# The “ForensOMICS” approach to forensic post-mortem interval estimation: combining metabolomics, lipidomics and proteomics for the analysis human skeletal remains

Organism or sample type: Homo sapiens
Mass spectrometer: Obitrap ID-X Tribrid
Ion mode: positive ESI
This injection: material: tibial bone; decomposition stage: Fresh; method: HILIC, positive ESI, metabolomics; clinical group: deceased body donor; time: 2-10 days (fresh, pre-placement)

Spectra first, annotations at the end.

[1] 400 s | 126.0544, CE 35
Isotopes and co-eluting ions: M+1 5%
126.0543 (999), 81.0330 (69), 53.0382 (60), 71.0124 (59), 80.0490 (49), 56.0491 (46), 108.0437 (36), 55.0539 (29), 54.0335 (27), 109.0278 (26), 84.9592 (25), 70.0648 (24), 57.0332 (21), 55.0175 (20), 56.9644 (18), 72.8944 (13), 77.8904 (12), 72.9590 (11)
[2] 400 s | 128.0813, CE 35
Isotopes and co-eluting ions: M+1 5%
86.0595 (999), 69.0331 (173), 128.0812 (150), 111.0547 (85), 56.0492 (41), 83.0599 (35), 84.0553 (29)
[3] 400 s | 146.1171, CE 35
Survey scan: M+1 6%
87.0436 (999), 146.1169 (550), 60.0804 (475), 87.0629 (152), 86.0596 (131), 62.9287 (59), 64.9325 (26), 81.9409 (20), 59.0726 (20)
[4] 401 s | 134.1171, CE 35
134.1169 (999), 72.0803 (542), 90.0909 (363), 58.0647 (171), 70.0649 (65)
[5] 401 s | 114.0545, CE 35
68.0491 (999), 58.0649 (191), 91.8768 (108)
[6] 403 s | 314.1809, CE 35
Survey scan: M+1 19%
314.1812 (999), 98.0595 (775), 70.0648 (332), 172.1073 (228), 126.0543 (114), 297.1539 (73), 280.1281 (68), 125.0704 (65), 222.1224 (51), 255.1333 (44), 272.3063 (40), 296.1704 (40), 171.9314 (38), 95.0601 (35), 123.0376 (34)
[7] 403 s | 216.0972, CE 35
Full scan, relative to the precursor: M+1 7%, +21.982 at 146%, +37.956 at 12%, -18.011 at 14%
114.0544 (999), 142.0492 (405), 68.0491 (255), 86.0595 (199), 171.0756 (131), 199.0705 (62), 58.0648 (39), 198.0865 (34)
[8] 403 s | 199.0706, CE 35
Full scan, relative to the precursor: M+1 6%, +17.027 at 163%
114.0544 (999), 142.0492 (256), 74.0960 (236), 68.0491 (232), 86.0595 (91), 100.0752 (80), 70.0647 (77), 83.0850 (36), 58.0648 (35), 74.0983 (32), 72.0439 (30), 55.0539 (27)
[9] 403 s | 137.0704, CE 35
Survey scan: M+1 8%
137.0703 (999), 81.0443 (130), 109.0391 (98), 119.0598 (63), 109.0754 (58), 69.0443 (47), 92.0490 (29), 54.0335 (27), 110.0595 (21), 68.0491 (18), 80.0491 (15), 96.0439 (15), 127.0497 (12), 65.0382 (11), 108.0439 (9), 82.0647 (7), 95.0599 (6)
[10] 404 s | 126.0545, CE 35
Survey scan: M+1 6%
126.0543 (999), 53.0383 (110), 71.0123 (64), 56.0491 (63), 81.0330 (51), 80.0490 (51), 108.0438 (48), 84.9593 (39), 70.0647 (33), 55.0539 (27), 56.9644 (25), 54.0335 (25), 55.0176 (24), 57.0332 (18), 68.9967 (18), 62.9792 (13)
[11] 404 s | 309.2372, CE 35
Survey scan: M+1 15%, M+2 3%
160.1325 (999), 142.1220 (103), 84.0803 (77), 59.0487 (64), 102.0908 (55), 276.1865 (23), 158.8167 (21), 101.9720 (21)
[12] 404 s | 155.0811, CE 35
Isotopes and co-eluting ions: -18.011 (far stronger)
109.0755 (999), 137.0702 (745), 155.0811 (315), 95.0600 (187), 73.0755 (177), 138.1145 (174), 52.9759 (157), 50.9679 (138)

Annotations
1 (126.0544): The ion is C6H8NO2+. May be an in-source fragment.
Peaks:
  126.0543 precursor
  109.0278 C6H5O2+ (loss of NH3)
  108.0437 C6H6NO+ (loss of H2O)
  81.0330 C5H5O+ (loss of CH3NO)
  80.0490 C5H6N+ (loss of CH2O2)
  71.0124 C3H3O2+ (loss of C3H5N)
  70.0648 C4H8N+ (loss of C2O2)
  57.0332 C3H5O+ (loss of C3H3NO)
  56.0491 C3H6N+ (loss of C3H2O2)
  55.0539 C4H7+ (loss of C2HNO2)
  55.0175 C3H3O+ (loss of C3H5NO)
  54.0335 C3H4N+ (loss of C3H4O2)
  53.0382 C4H5+ (loss of C2H3NO2)
2 (128.0813): The ion is C5H10N3O+.
Peaks:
  128.0812 precursor
  111.0547 C5H7N2O+ (loss of NH3)
  86.0595 C4H8NO+ (loss of CH2N2)
  69.0331 C4H5O+ (loss of CH5N3)
  56.0492 C3H6N+ (loss of C2H4N2O)
Chance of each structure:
  4-guanidinobutanoic acid, NC(N)=NCCCC(=O)O as [M+H-H2O]+ (0.07)
  NC1=NCCCC(=O)N1 as [M+H]+ (in silico) (0.04)
  none of these (0.89)
3 (146.1171): The ion is C7H16NO2+.
Peaks:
  146.1169 precursor
  87.0436 C4H7O2+ (loss of C3H9N)
  86.0596 C4H8NO+ (loss of C3H8O)
  60.0804 C3H10N+ (loss of C4H6O2)
4 (134.1171): The ion is C6H16NO2+. Class: Organonitrogen compounds.
Peaks:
  134.1169 precursor
  90.0909 C4H12NO+ (loss of C2H4O)
  72.0803 C4H10N+ (loss of C2H6O2)
  70.0649 C4H8N+ (loss of C2H8O2)
  58.0647 C3H8N+ (loss of C3H8O2)
Chance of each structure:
  bis(2-hydroxyethyl)-dimethylazanium, C[N+](C)(CCO)CCO as [M]+ (0.46)
  Ethyl diethanolamine, CCN(CCO)CCO as [M+H]+ (0.03)
  none of these (0.51)
5 (114.0545): The ion is C5H8NO2+.
Peaks:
  68.0491 C4H6N+ (loss of CH2O2)
  58.0649 C3H8N+ (loss of C2O2)
Chance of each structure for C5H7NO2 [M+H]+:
  4-methylideneazetidine-2-carboxylic acid, C=C1CC(C(=O)O)N1 (0.07)
  2,5-Dihydro-1H-pyrrole-2-carboxylic acid, O=C(O)C1C=CCN1 (0.05)
  Propargylglycine, C#CCC(N)C(=O)O (0.03)
  none of these (0.85)
6 (314.1809): Likely formula C13H23N5O4 ([M+H]+, ion C13H24N5O4+).
Peaks:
  314.1812 precursor
  297.1539 C13H21N4O4+ (loss of NH3)
  296.1704 C13H22N5O3+ (loss of H2O)
  255.1333 C12H19N2O4+ (loss of CH5N3)
  222.1224 C11H16N3O2+ (loss of C2H8N2O2)
  172.1073 C7H14N3O2+
  126.0543 C6H8NO2+
  125.0704 C6H9N2O+
  98.0595 C5H8NO+
  95.0601 C5H7N2+
  70.0648 C4H8N+
Chance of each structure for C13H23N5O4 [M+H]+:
  COC(=O)C(CCCN=C(N)N)NC(=O)C1CCCN1C=O (in silico) (0.15)
  none of these (0.85)
7 (216.0972): Likely formula C8H13N3O4 ([M+H]+, ion C8H14N3O4+).
Peaks:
  199.0705 C8H11N2O4+ (loss of NH3)
  171.0756 C7H11N2O3+ (loss of CH3NO)
  142.0492 C6H8NO3+ (loss of C2H6N2O)
  114.0544 C5H8NO2+
  86.0595 C4H8NO+
  68.0491 C4H6N+
Chance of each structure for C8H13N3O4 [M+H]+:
  NC(=O)CNC(=O)C1CC(O)CN1C=O (in silico) (0.12)
  NC(=O)CNC(=O)CN1CC(O)CC1=O (0.04)
  none of these (0.84)
8 (199.0706): The ion is C8H11N2O4+.
Peaks:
  142.0492 C6H8NO3+ (loss of C2H3NO)
  114.0544 C5H8NO2+ (loss of C3H3NO2)
  100.0752 C5H10NO+ (loss of C3HNO3)
  86.0595 C4H8NO+
  70.0647 C4H8N+
  68.0491 C4H6N+
9 (137.0704): The ion is C7H9N2O+.
Peaks:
  137.0703 precursor
  119.0598 C7H7N2+ (loss of H2O)
  110.0595 C6H8NO+ (loss of HCN)
  109.0754 C6H9N2+ (loss of CO)
  109.0391 C5H5N2O+ (loss of C2H4)
  108.0439 C6H6NO+ (loss of CH3N)
  96.0439 C5H6NO+ (loss of C2H3N)
  95.0599 C5H7N2+ (loss of C2H2O)
  92.0490 C6H6N+ (loss of CH3NO)
  82.0647 C5H8N+ (loss of C2HNO)
  81.0443 C4H5N2+ (loss of C3H4O)
  80.0491 C5H6N+ (loss of C2H3NO)
  69.0443 C3H5N2+ (loss of C4H4O)
  68.0491 C4H6N+ (loss of C3H3NO)
  65.0382 C5H5+ (loss of C2H4N2O)
  54.0335 C3H4N+ (loss of C4H5NO)
10 (126.0545): The ion is C6H8NO2+. May be an in-source fragment.
Peaks:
  126.0543 precursor
  108.0438 C6H6NO+ (loss of H2O)
  81.0330 C5H5O+ (loss of CH3NO)
  80.0490 C5H6N+ (loss of CH2O2)
  71.0123 C3H3O2+ (loss of C3H5N)
  70.0647 C4H8N+ (loss of C2O2)
  68.9967 C3HO2+ (loss of C3H7N)
  57.0332 C3H5O+ (loss of C3H3NO)
  56.0491 C3H6N+ (loss of C3H2O2)
  55.0539 C4H7+ (loss of C2HNO2)
  55.0176 C3H3O+ (loss of C3H5NO)
  54.0335 C3H4N+ (loss of C3H4O2)
  53.0383 C4H5+ (loss of C2H3NO2)
11 (309.2372): Likely formula C14H32N2O5 ([M+H]+, ion C14H33N2O5+). Class: Organonitrogen compounds.
Peaks:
  160.1325 C8H18NO2+
  142.1220 C8H16NO+
  102.0908 C5H12NO+
  84.0803 C5H10N+
  59.0487 C3H7O+
Chance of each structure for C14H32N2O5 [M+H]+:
  CC(O)CN(CC[N+]([O-])(CC(C)O)CC(C)O)CC(C)O (in silico) (0.12)
  CC(O)CN(CCN(CC(C)O)CC(O)CO)CC(C)O (in silico) (0.06)
  none of these (0.82)
12 (155.0811): Likely formula C7H10N2O2 ([M+H]+, ion C7H11N2O2+).
Peaks:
  155.0811 precursor
  137.0702 C7H9N2O+ (loss of H2O)
  109.0755 C6H9N2+ (loss of CH2O2)
  95.0600 C5H7N2+ (loss of C2H4O2)
  73.0755 C3H9N2+ (loss of C4H2O2)
Chance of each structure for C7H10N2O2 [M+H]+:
  3-(1H-imidazol-4-yl)-2-methylpropanoic acid, CC(Cc1c[nH]cn1)C(=O)O (0.32)
  none of these (0.68)
